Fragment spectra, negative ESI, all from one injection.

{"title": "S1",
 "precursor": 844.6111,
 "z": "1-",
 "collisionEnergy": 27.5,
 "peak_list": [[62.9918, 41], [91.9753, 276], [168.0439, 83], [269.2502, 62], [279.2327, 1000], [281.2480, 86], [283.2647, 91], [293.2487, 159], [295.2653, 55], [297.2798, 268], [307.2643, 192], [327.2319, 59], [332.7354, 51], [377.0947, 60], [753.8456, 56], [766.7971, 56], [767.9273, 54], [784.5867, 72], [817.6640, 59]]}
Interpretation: phosphatidylcholine; PC 37:2; C45H86NO8P; [M+HCOO]-. It comes off at 12.2 min.
Peak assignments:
- 784.5867 C44H83NO8P-
- 307.2643 C20H35O2-
- 297.2798 C19H37O2-
- 295.2653 C19H35O2-
- 293.2487 C19H33O2-
- 283.2647 C18H35O2-
- 281.2480 C18H33O2-
- 279.2327 C18H31O2-
- 269.2502 C17H33O2-
- 168.0439 C4H11NO4P-

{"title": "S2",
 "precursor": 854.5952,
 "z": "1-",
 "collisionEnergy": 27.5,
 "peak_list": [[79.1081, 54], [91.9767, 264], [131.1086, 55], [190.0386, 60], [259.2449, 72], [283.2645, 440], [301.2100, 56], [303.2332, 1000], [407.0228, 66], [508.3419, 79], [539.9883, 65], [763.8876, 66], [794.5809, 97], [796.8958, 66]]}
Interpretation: Head-group and chain ions give phosphatidylcholine: PC 18:0_20:4, C46H84NO8P, [M+HCOO]-. It comes off at 12.2 min.
Peak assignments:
- 508.3419 C25H51NO7P-
- 303.2332 C20H31O2-
- 283.2645 C18H35O2-
- 259.2449 C19H31-
- 131.1086 C7H15O2-

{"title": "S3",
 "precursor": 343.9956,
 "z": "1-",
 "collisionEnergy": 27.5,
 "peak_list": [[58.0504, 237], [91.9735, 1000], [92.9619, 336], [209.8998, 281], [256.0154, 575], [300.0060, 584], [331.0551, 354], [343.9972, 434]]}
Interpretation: Unknown. It comes off at 12.2 min.

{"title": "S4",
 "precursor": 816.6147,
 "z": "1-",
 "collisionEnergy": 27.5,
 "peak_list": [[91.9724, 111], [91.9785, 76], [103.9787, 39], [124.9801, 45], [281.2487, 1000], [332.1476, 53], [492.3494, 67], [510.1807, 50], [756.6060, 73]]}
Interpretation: Likely formula C44H86NO7P ([M+HCOO]-, ion C45H87NO9P-). (p = 0.95). It comes off at 12.2 min.
Peak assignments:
- 492.3494 C25H51NO6P-
- 281.2487 C18H33O2-

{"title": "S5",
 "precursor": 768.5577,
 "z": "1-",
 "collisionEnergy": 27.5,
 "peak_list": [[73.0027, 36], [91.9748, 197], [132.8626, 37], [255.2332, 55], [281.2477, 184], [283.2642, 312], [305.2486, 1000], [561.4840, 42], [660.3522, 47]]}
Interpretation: Likely formula C43H80NO8P ([M-H]-, ion C43H79NO8P-). (p = 0.97). It comes off at 12.2 min.
Peak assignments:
- 305.2486 C20H33O2-
- 283.2642 C18H35O2-
- 281.2477 C18H33O2-
- 255.2332 C16H31O2-

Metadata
MS platform: Thermo Q Exactive Orbitrap
Study design: Mice on different diets (control, high-fat diet, linoleic acid-enriched diet) were treated with dimethyl fumarate or vehicle in an EAE model of multiple sclerosis. Plasma lipidomics tests how diet changes the response to dimethyl fumarate.
Run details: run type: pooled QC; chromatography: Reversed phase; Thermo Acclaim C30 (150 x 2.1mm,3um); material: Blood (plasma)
Dataset: Diet modulates the protective effects of dimethyl fumarate mediated by the immunometabolic neutrophil receptor HCA2 - Lipidomics
Accession: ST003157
